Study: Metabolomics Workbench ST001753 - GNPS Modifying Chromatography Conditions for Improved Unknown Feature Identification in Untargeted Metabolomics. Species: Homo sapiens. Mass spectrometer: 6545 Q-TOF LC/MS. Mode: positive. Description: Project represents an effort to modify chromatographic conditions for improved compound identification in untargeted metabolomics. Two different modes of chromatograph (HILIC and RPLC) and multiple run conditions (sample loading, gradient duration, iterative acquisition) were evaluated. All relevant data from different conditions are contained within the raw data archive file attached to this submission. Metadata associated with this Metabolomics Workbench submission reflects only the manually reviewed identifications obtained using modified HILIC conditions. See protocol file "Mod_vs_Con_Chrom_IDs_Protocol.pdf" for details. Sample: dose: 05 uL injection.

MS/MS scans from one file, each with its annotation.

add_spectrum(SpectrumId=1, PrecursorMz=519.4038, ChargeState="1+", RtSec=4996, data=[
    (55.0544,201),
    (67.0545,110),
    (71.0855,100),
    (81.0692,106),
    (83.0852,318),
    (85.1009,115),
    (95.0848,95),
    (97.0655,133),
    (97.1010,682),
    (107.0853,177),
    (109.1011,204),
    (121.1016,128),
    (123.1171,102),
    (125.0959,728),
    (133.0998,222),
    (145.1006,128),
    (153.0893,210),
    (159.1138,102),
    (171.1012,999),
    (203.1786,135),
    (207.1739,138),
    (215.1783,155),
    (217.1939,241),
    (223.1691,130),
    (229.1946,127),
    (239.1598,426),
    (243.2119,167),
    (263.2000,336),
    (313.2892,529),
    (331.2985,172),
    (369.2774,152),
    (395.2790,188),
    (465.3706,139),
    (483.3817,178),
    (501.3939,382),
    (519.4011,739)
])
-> Formula only (level 4): ion C32H55O5+; adduct uncertain.
Peak assignments: m/z 519.4011 C32H55O5+ (precursor) | m/z 501.3939 C32H53O4+ (H2O lost) | m/z 483.3817 C32H51O3+ (2 H2O lost) | m/z 465.3706 C32H49O2+ (3 H2O lost) | m/z 395.2790 C23H39O5+ (C9H16 lost) | m/z 331.2985 C23H39O+ (C9H16O4 lost) | m/z 313.2892 C23H37+ | m/z 263.2000 C17H27O2+ | m/z 229.1946 C17H25+ | m/z 223.1691 C14H23O2+ | m/z 217.1939 C16H25+ | m/z 215.1783 C16H23+ | m/z 207.1739 C14H23O+ | m/z 203.1786 C15H23+ | m/z 171.1012 C9H15O3+ | m/z 145.1006 C11H13+ | m/z 125.0959 C8H13O+ | m/z 123.1171 C9H15+ | m/z 121.1016 C9H13+ | m/z 109.1011 C8H13+ | m/z 107.0853 C8H11+ | m/z 97.1010 C7H13+ | m/z 97.0655 C6H9O+ | m/z 95.0848 C7H11+ | m/z 85.1009 C6H13+ | m/z 83.0852 C6H11+ | m/z 81.0692 C6H9+ | m/z 71.0855 C5H11+ | m/z 67.0545 C5H7+ | m/z 55.0544 C4H7+

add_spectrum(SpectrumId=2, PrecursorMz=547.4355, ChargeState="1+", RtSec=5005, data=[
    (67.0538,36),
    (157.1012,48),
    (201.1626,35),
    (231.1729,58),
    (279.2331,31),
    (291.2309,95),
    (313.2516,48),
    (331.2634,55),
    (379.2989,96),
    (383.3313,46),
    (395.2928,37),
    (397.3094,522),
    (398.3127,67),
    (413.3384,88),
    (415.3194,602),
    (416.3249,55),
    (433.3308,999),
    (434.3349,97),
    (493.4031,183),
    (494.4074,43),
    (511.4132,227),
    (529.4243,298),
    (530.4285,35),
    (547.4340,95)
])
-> Formula only (level 4): ion C34H59O5+; adduct uncertain.
Peak assignments: m/z 547.4340 C34H59O5+ (precursor) | m/z 529.4243 C34H57O4+ (H2O lost) | m/z 511.4132 C34H55O3+ (2 H2O lost) | m/z 493.4031 C34H53O2+ (3 H2O lost) | m/z 433.3308 C27H45O4+ (C7H14O lost) | m/z 415.3194 C27H43O3+ (C7H16O2 lost) | m/z 383.3313 C27H43O+ (C7H16O4 lost) | m/z 331.2634 C22H35O2+ | m/z 313.2516 C22H33O+ | m/z 291.2309 C19H31O2+ | m/z 157.1012 C12H13+

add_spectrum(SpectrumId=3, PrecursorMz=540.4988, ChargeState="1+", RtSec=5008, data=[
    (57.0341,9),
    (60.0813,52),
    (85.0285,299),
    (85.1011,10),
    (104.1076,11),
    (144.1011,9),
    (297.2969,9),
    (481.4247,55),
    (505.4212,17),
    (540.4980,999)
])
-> [M+H]+ of CAR 26:0, C33H65NO4 (rule-based lipid annotation).
Peak assignments: m/z 540.4980 C33H66NO4+ (precursor) | m/z 481.4247 C30H57O4+ (C3H9N lost) | m/z 85.0285 C4H5O2+ | m/z 60.0813 C3H10N+

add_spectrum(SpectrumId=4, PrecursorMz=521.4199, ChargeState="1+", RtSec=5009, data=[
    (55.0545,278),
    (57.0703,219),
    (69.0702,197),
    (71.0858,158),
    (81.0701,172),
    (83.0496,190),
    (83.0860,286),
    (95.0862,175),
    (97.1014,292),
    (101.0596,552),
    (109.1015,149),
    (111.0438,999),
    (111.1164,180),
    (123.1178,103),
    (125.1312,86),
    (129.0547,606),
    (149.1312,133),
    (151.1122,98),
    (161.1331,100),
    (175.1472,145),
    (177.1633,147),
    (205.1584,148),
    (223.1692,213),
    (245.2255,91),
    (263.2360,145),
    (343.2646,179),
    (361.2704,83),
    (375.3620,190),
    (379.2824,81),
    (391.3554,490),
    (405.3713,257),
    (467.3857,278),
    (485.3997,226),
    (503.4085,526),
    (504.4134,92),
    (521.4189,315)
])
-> Level 4: C32H57O5+.
Peak assignments: m/z 521.4189 C32H57O5+ (precursor) | m/z 503.4085 C32H55O4+ (H2O lost) | m/z 485.3997 C32H53O3+ (2 H2O lost) | m/z 405.3713 C27H49O2+ (C5H8O3 lost) | m/z 391.3554 C26H47O2+ (C6H10O3 lost) | m/z 375.3620 C26H47O+ (C6H10O4 lost) | m/z 263.2360 C18H31O+ | m/z 245.2255 C18H29+ | m/z 223.1692 C14H23O2+ | m/z 205.1584 C14H21O+ | m/z 177.1633 C13H21+ | m/z 175.1472 C13H19+ | m/z 161.1331 C12H17+ | m/z 151.1122 C10H15O+ | m/z 129.0547 C6H9O3+ | m/z 111.1164 C8H15+ | m/z 111.0438 C6H7O2+ | m/z 109.1015 C8H13+ | m/z 101.0596 C5H9O2+ | m/z 97.1014 C7H13+ | m/z 95.0862 C7H11+ | m/z 83.0860 C6H11+ | m/z 83.0496 C5H7O+ | m/z 81.0701 C6H9+ | m/z 71.0858 C5H11+ | m/z 69.0702 C5H9+ | m/z 57.0703 C4H9+ | m/z 55.0545 C4H7+

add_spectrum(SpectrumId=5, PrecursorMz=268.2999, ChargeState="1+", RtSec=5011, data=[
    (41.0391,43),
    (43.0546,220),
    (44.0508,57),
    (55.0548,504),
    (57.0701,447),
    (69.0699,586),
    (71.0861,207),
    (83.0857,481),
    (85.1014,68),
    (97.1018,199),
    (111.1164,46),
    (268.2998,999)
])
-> Ion formula C18H38N+; adduct and structure open. Estimated probability 1.00.
Peak assignments: m/z 268.2998 C18H38N+ (precursor) | m/z 111.1164 C8H15+ (C10H23N lost) | m/z 97.1018 C7H13+ (C11H25N lost) | m/z 85.1014 C6H13+ (C12H25N lost) | m/z 83.0857 C6H11+ (C12H27N lost) | m/z 71.0861 C5H11+ (C13H27N lost) | m/z 69.0699 C5H9+ (C13H29N lost) | m/z 57.0701 C4H9+ | m/z 55.0548 C4H7+ | m/z 43.0546 C3H7+ | m/z 41.0391 C3H5+

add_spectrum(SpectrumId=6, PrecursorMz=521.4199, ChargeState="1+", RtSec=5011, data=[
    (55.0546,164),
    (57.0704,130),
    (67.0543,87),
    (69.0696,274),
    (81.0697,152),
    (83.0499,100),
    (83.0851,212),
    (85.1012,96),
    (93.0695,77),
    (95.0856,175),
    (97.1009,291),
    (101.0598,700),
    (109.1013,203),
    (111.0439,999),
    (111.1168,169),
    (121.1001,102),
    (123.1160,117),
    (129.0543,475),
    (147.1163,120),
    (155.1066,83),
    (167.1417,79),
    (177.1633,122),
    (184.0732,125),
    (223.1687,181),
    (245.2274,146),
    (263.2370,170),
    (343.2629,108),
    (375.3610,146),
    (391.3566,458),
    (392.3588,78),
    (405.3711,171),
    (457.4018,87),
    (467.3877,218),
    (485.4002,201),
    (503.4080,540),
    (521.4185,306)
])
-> Level 4: C32H57O5+.
Peak assignments: m/z 521.4185 C32H57O5+ (precursor) | m/z 503.4080 C32H55O4+ (H2O lost) | m/z 467.3877 C32H51O2+ (3 H2O lost) | m/z 405.3711 C27H49O2+ (C5H8O3 lost) | m/z 391.3566 C26H47O2+ (C6H10O3 lost) | m/z 375.3610 C26H47O+ (C6H10O4 lost) | m/z 263.2370 C18H31O+ | m/z 223.1687 C14H23O2+ | m/z 184.0732 C9H12O4+• | m/z 177.1633 C13H21+ | m/z 155.1066 C9H15O2+ | m/z 147.1163 C11H15+ | m/z 129.0543 C6H9O3+ | m/z 123.1160 C9H15+ | m/z 121.1001 C9H13+ | m/z 111.1168 C8H15+ | m/z 111.0439 C6H7O2+ | m/z 109.1013 C8H13+ | m/z 101.0598 C5H9O2+ | m/z 97.1009 C7H13+ | m/z 95.0856 C7H11+ | m/z 93.0695 C7H9+ | m/z 85.1012 C6H13+ | m/z 83.0851 C6H11+ | m/z 83.0499 C5H7O+ | m/z 81.0697 C6H9+ | m/z 69.0696 C5H9+ | m/z 67.0543 C5H7+ | m/z 57.0704 C4H9+ | m/z 55.0546 C4H7+

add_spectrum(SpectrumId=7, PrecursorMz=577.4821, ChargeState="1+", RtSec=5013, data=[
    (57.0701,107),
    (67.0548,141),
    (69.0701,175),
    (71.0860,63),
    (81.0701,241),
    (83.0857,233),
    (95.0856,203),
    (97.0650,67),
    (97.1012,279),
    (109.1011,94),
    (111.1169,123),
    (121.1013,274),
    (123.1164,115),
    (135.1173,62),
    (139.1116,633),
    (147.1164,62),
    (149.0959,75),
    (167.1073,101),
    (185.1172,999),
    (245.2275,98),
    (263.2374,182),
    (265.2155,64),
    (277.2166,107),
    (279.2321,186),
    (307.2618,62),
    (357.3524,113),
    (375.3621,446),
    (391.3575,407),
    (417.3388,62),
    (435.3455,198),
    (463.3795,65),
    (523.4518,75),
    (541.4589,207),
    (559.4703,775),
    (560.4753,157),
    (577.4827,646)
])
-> Tentative composition C36H65O5+. Estimated probability 0.71.
Peak assignments: m/z 577.4827 C36H65O5+ (precursor) | m/z 559.4703 C36H63O4+ (H2O lost) | m/z 523.4518 C36H59O2+ (3 H2O lost) | m/z 435.3455 C27H47O4+ (C9H18O lost) | m/z 391.3575 C26H47O2+ (C10H18O3 lost) | m/z 375.3621 C26H47O+ | m/z 357.3524 C26H45+ | m/z 307.2618 C20H35O2+ | m/z 279.2321 C18H31O2+ | m/z 277.2166 C18H29O2+ | m/z 265.2155 C17H29O2+ | m/z 263.2374 C18H31O+ | m/z 185.1172 C10H17O3+ | m/z 167.1073 C10H15O2+ | m/z 149.0959 C10H13O+ | m/z 147.1164 C11H15+ | m/z 139.1116 C9H15O+ | m/z 135.1173 C10H15+ | m/z 123.1164 C9H15+ | m/z 121.1013 C9H13+ | m/z 111.1169 C8H15+ | m/z 109.1011 C8H13+ | m/z 97.1012 C7H13+ | m/z 97.0650 C6H9O+ | m/z 95.0856 C7H11+ | m/z 83.0857 C6H11+ | m/z 81.0701 C6H9+ | m/z 71.0860 C5H11+ | m/z 69.0701 C5H9+ | m/z 67.0548 C5H7+ | m/z 57.0701 C4H9+

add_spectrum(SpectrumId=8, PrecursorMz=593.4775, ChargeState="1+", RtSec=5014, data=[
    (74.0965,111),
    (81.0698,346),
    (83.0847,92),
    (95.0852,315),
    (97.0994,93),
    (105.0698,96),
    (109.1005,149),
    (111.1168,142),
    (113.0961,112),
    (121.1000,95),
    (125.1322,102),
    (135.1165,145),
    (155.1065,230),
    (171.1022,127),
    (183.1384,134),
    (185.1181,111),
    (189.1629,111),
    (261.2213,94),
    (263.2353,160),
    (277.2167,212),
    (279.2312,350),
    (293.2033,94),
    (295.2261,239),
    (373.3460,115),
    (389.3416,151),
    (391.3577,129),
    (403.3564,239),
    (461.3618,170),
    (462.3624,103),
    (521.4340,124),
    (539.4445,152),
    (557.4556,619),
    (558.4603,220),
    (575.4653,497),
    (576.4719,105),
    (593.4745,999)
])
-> Tentative composition C36H65O6+. Estimated probability 0.88.
Peak assignments: m/z 593.4745 C36H65O6+ (precursor) | m/z 575.4653 C36H63O5+ (H2O lost) | m/z 557.4556 C36H61O4+ (2 H2O lost) | m/z 539.4445 C36H59O3+ (3 H2O lost) | m/z 521.4340 C36H57O2+ (H8O4 lost) | m/z 461.3618 C29H49O4+ (C7H16O2 lost) | m/z 403.3564 C27H47O2+ (C9H18O4 lost) | m/z 391.3577 C26H47O2+ | m/z 389.3416 C26H45O2+ | m/z 373.3460 C26H45O+ | m/z 295.2261 C18H31O3+ | m/z 279.2312 C18H31O2+ | m/z 277.2167 C18H29O2+ | m/z 261.2213 C18H29O+ | m/z 189.1629 C14H21+ | m/z 183.1384 C11H19O2+ | m/z 171.1022 C9H15O3+ | m/z 155.1065 C9H15O2+ | m/z 135.1165 C10H15+ | m/z 125.1322 C9H17+ | m/z 113.0961 C7H13O+ | m/z 111.1168 C8H15+ | m/z 109.1005 C8H13+ | m/z 105.0698 C8H9+ | m/z 95.0852 C7H11+ | m/z 83.0847 C6H11+ | m/z 81.0698 C6H9+

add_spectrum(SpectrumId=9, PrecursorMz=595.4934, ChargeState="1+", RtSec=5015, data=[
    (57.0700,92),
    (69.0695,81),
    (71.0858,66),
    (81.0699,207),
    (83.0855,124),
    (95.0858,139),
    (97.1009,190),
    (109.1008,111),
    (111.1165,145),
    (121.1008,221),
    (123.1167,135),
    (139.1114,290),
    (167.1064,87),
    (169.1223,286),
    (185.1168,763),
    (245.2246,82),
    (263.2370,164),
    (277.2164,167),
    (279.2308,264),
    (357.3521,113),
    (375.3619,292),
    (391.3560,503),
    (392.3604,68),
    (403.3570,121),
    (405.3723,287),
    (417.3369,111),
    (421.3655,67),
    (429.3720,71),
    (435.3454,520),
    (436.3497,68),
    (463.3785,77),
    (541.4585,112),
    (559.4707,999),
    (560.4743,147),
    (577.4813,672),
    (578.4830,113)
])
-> Tentative composition C36H67O6+. Estimated probability 0.73.
Peak assignments: m/z 577.4813 C36H65O5+ (H2O lost) | m/z 559.4707 C36H63O4+ (2 H2O lost) | m/z 463.3785 C29H51O4+ (C7H16O2 lost) | m/z 435.3454 C27H47O4+ (C9H20O2 lost) | m/z 405.3723 C27H49O2+ (C9H18O4 lost) | m/z 403.3570 C27H47O2+ (C9H20O4 lost) | m/z 391.3560 C26H47O2+ | m/z 375.3619 C26H47O+ | m/z 357.3521 C26H45+ | m/z 279.2308 C18H31O2+ | m/z 277.2164 C18H29O2+ | m/z 263.2370 C18H31O+ | m/z 185.1168 C10H17O3+ | m/z 169.1223 C10H17O2+ | m/z 167.1064 C10H15O2+ | m/z 139.1114 C9H15O+ | m/z 123.1167 C9H15+ | m/z 121.1008 C9H13+ | m/z 111.1165 C8H15+ | m/z 109.1008 C8H13+ | m/z 97.1009 C7H13+ | m/z 95.0858 C7H11+ | m/z 83.0855 C6H11+ | m/z 81.0699 C6H9+ | m/z 71.0858 C5H11+ | m/z 69.0695 C5H9+ | m/z 57.0700 C4H9+

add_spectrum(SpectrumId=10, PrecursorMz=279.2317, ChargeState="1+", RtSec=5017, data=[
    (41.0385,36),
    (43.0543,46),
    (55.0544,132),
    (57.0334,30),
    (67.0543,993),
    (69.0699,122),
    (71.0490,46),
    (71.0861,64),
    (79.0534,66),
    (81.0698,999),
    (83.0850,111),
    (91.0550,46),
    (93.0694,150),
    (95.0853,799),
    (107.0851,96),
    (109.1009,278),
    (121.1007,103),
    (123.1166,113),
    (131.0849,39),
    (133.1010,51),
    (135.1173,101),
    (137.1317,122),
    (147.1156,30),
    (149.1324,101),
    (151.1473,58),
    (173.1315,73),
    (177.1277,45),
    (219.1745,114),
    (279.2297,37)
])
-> Ion formula C18H31O2+; adduct and structure open. Class: Fatty Acyls. Estimated probability 1.00.
Peak assignments: m/z 279.2297 C18H31O2+ (precursor) | m/z 219.1745 C15H23O+ (C3H8O lost) | m/z 177.1277 C12H17O+ (C6H14O lost) | m/z 151.1473 C11H19+ (C7H12O2 lost) | m/z 149.1324 C11H17+ (C7H14O2 lost) | m/z 137.1317 C10H17+ (C8H14O2 lost) | m/z 135.1173 C10H15+ (C8H16O2 lost) | m/z 133.1010 C10H13+ (C8H18O2 lost) | m/z 123.1166 C9H15+ (C9H16O2 lost) | m/z 121.1007 C9H13+ (C9H18O2 lost) | m/z 109.1009 C8H13+ (C10H18O2 lost) | m/z 107.0851 C8H11+ (C10H20O2 lost) | m/z 95.0853 C7H11+ (C11H20O2 lost) | m/z 93.0694 C7H9+ (C11H22O2 lost) | m/z 91.0550 C7H7+ (C11H24O2 lost) | m/z 83.0850 C6H11+ (C12H20O2 lost) | m/z 81.0698 C6H9+ (C12H22O2 lost) | m/z 79.0534 C6H7+ | m/z 71.0861 C5H11+ | m/z 71.0490 C4H7O+ | m/z 69.0699 C5H9+ | m/z 67.0543 C5H7+ | m/z 55.0544 C4H7+ | m/z 43.0543 C3H7+

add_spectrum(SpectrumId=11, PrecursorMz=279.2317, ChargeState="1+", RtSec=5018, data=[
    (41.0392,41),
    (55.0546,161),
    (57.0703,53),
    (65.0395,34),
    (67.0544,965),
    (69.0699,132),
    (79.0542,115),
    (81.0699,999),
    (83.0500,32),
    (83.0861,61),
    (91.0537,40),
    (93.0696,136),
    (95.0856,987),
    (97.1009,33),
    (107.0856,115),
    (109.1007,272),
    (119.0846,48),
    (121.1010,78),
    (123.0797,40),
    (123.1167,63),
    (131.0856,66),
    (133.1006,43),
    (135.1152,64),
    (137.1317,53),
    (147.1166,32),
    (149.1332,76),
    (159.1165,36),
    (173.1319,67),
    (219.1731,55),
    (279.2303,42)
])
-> Ion formula C18H31O2+; adduct and structure open. Class: Fatty Acyls. Estimated probability 1.00.
Peak assignments: m/z 279.2303 C18H31O2+ (precursor) | m/z 149.1332 C11H17+ (C7H14O2 lost) | m/z 137.1317 C10H17+ (C8H14O2 lost) | m/z 133.1006 C10H13+ (C8H18O2 lost) | m/z 131.0856 C10H11+ (C8H20O2 lost) | m/z 123.1167 C9H15+ (C9H16O2 lost) | m/z 123.0797 C8H11O+ (C10H20O lost) | m/z 121.1010 C9H13+ (C9H18O2 lost) | m/z 119.0846 C9H11+ (C9H20O2 lost) | m/z 109.1007 C8H13+ (C10H18O2 lost) | m/z 107.0856 C8H11+ (C10H20O2 lost) | m/z 95.0856 C7H11+ (C11H20O2 lost) | m/z 93.0696 C7H9+ (C11H22O2 lost) | m/z 91.0537 C7H7+ (C11H24O2 lost) | m/z 83.0861 C6H11+ (C12H20O2 lost) | m/z 81.0699 C6H9+ (C12H22O2 lost) | m/z 79.0542 C6H7+ | m/z 69.0699 C5H9+ | m/z 67.0544 C5H7+ | m/z 57.0703 C4H9+ | m/z 55.0546 C4H7+ | m/z 41.0392 C3H5+

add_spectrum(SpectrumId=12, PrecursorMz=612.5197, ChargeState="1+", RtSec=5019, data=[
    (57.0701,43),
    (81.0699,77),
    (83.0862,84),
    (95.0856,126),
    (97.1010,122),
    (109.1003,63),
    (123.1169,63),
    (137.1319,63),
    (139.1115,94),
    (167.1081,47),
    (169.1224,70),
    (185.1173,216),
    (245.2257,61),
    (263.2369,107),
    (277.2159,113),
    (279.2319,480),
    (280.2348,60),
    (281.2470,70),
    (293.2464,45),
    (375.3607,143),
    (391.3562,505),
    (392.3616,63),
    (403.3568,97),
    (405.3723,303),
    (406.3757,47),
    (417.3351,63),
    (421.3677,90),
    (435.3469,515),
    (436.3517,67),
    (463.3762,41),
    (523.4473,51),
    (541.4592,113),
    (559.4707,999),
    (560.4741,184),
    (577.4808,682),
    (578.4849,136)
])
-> Ion C36H70NO6+, likely [M+NH4]+ of C36H66O6; structure open. Estimated probability 0.93.
Peak assignments: m/z 577.4808 C36H65O5+ (H2O + NH3 lost) | m/z 559.4707 C36H63O4+ (2 H2O + NH3 lost) | m/z 541.4592 C36H61O3+ (H9NO3 lost) | m/z 421.3677 C27H49O3+ (C9H21NO3 lost) | m/z 405.3723 C27H49O2+ | m/z 391.3562 C26H47O2+ | m/z 375.3607 C26H47O+ | m/z 293.2464 C19H33O2+ | m/z 281.2470 C18H33O2+ | m/z 279.2319 C18H31O2+ | m/z 277.2159 C18H29O2+ | m/z 263.2369 C18H31O+ | m/z 245.2257 C18H29+ | m/z 185.1173 C10H17O3+ | m/z 169.1224 C10H17O2+ | m/z 139.1115 C9H15O+ | m/z 137.1319 C10H17+ | m/z 123.1169 C9H15+ | m/z 109.1003 C8H13+ | m/z 97.1010 C7H13+ | m/z 95.0856 C7H11+ | m/z 83.0862 C6H11+ | m/z 81.0699 C6H9+ | m/z 57.0701 C4H9+

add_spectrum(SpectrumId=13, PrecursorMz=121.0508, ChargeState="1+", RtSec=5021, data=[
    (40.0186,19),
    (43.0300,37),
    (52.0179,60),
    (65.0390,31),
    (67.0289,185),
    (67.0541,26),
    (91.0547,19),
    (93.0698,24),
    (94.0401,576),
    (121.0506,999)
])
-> Putatively Purine (C5H4N4, [M+H]+): n1c[nH]c2ncncc12. Belongs to Organoheterocyclic compounds > Imidazopyrimidines.
Peak assignments: m/z 121.0506 C5H5N4+ (precursor) | m/z 94.0401 C4H4N3+ (HCN lost) | m/z 67.0289 C3H3N2+ (C2H2N2 lost) | m/z 52.0179 C3H2N+ (C2H3N3 lost) | m/z 40.0186 C2H2N+ (C3H3N3 lost)

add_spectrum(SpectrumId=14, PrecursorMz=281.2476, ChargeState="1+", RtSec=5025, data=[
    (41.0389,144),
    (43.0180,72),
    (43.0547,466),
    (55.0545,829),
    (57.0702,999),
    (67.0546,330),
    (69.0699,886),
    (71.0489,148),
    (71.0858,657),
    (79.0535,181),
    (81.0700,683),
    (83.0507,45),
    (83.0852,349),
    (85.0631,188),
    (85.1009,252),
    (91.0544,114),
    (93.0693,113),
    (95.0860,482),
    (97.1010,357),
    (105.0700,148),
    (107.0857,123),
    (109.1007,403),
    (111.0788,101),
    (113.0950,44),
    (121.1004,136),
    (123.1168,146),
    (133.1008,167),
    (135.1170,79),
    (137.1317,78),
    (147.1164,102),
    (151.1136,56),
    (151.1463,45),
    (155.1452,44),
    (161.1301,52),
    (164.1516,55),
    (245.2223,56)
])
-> Ion formula C18H33O2+; adduct and structure open. Class: Fatty Acyls. Estimated probability 1.00.
Peak assignments: m/z 147.1164 C11H15+ (C7H18O2 lost) | m/z 137.1317 C10H17+ (C8H16O2 lost) | m/z 135.1170 C10H15+ (C8H18O2 lost) | m/z 133.1008 C10H13+ (C8H20O2 lost) | m/z 123.1168 C9H15+ (C9H18O2 lost) | m/z 121.1004 C9H13+ (C9H20O2 lost) | m/z 113.0950 C7H13O+ (C11H20O lost) | m/z 109.1007 C8H13+ (C10H20O2 lost) | m/z 107.0857 C8H11+ (C10H22O2 lost) | m/z 105.0700 C8H9+ (C10H24O2 lost) | m/z 97.1010 C7H13+ (C11H20O2 lost) | m/z 95.0860 C7H11+ (C11H22O2 lost) | m/z 93.0693 C7H9+ (C11H24O2 lost) | m/z 91.0544 C7H7+ (C11H26O2 lost) | m/z 85.1009 C6H13+ (C12H20O2 lost) | m/z 83.0852 C6H11+ (C12H22O2 lost) | m/z 81.0700 C6H9+ | m/z 79.0535 C6H7+ | m/z 71.0858 C5H11+ | m/z 71.0489 C4H7O+ | m/z 69.0699 C5H9+ | m/z 67.0546 C5H7+ | m/z 57.0702 C4H9+ | m/z 55.0545 C4H7+ | m/z 43.0547 C3H7+ | m/z 43.0180 C2H3O+ | m/z 41.0389 C3H5+

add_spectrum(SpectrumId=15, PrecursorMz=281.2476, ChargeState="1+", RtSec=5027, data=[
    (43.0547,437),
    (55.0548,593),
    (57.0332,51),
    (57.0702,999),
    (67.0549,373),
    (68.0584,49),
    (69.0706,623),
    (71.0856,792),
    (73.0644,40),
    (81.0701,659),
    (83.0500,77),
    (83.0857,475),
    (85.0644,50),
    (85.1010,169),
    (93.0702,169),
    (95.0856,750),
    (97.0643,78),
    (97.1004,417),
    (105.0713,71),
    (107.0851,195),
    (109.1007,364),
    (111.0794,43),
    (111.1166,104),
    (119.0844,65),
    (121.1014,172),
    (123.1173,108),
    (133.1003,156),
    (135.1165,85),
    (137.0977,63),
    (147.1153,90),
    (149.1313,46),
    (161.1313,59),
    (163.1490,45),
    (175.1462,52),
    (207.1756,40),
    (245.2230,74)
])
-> Ion formula C18H33O2+; adduct and structure open. Class: Fatty Acyls. Estimated probability 1.00.
Structure candidates for C18H34O3 [M+H-H2O]+, most likely first: 10-Oxooctadecanoic acid, CCCCCCCCC(=O)CCCCCCCCC(=O)O, p=0.30 | FA 18:1+1O, CCCCCCCCC1OC1CCCCCCCC(=O)O, p=0.03 | other, p=0.67
Peak assignments: m/z 135.1165 C10H15+ (C8H18O2 lost) | m/z 133.1003 C10H13+ (C8H20O2 lost) | m/z 123.1173 C9H15+ (C9H18O2 lost) | m/z 121.1014 C9H13+ (C9H20O2 lost) | m/z 111.1166 C8H15+ (C10H18O2 lost) | m/z 111.0794 C7H11O+ (C11H22O lost) | m/z 109.1007 C8H13+ (C10H20O2 lost) | m/z 107.0851 C8H11+ (C10H22O2 lost) | m/z 97.1004 C7H13+ (C11H20O2 lost) | m/z 97.0643 C6H9O+ (C12H24O lost) | m/z 95.0856 C7H11+ (C11H22O2 lost) | m/z 93.0702 C7H9+ (C11H24O2 lost) | m/z 85.1010 C6H13+ (C12H20O2 lost) | m/z 85.0644 C5H9O+ (C13H24O lost) | m/z 83.0857 C6H11+ (C12H22O2 lost) | m/z 83.0500 C5H7O+ (C13H26O lost) | m/z 81.0701 C6H9+ | m/z 73.0644 C4H9O+ | m/z 71.0856 C5H11+ | m/z 69.0706 C5H9+ | m/z 67.0549 C5H7+ | m/z 57.0702 C4H9+ | m/z 57.0332 C3H5O+ | m/z 55.0548 C4H7+ | m/z 43.0547 C3H7+

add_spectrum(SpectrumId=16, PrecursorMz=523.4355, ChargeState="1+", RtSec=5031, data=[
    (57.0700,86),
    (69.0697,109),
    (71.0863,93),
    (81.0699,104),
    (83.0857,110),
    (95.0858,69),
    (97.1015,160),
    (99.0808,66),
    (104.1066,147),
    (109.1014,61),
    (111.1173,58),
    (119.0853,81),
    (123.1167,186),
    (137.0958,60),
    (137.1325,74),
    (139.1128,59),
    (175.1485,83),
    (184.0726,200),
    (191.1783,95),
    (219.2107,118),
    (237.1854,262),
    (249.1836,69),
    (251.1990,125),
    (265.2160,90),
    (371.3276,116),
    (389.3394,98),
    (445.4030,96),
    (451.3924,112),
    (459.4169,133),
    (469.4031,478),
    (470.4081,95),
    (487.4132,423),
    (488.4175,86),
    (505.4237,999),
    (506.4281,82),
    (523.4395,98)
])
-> Tentative composition C32H59O5+. Estimated probability 0.70.
Peak assignments: m/z 523.4395 C32H59O5+ (precursor) | m/z 505.4237 C32H57O4+ (H2O lost) | m/z 487.4132 C32H55O3+ (2 H2O lost) | m/z 469.4031 C32H53O2+ (3 H2O lost) | m/z 451.3924 C32H51O+ (H8O4 lost) | m/z 445.4030 C30H53O2+ (C2H6O3 lost) | m/z 265.2160 C17H29O2+ | m/z 237.1854 C15H25O2+ | m/z 219.2107 C16H27+ | m/z 191.1783 C14H23+ | m/z 184.0726 C9H12O4+• | m/z 175.1485 C13H19+ | m/z 137.1325 C10H17+ | m/z 137.0958 C9H13O+ | m/z 123.1167 C9H15+ | m/z 119.0853 C9H11+ | m/z 111.1173 C8H15+ | m/z 109.1014 C8H13+ | m/z 99.0808 C6H11O+ | m/z 97.1015 C7H13+ | m/z 95.0858 C7H11+ | m/z 83.0857 C6H11+ | m/z 81.0699 C6H9+ | m/z 71.0863 C5H11+ | m/z 69.0697 C5H9+ | m/z 57.0700 C4H9+

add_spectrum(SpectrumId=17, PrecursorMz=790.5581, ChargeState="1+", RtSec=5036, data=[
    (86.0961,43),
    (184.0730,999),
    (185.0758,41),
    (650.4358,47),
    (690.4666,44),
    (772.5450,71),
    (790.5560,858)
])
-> Ion C42H81NO10P+, likely [M+H]+ of C42H80NO10P; structure open. Class: Glycerophospholipids. Estimated probability 0.92.
Peak assignments: m/z 790.5560 C42H81NO10P+ (precursor) | m/z 184.0730 C5H15NO4P+ | m/z 86.0961 C5H12N+

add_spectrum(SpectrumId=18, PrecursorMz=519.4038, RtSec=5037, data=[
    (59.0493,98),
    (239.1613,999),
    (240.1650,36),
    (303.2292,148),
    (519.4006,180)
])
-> No confident match or formula.
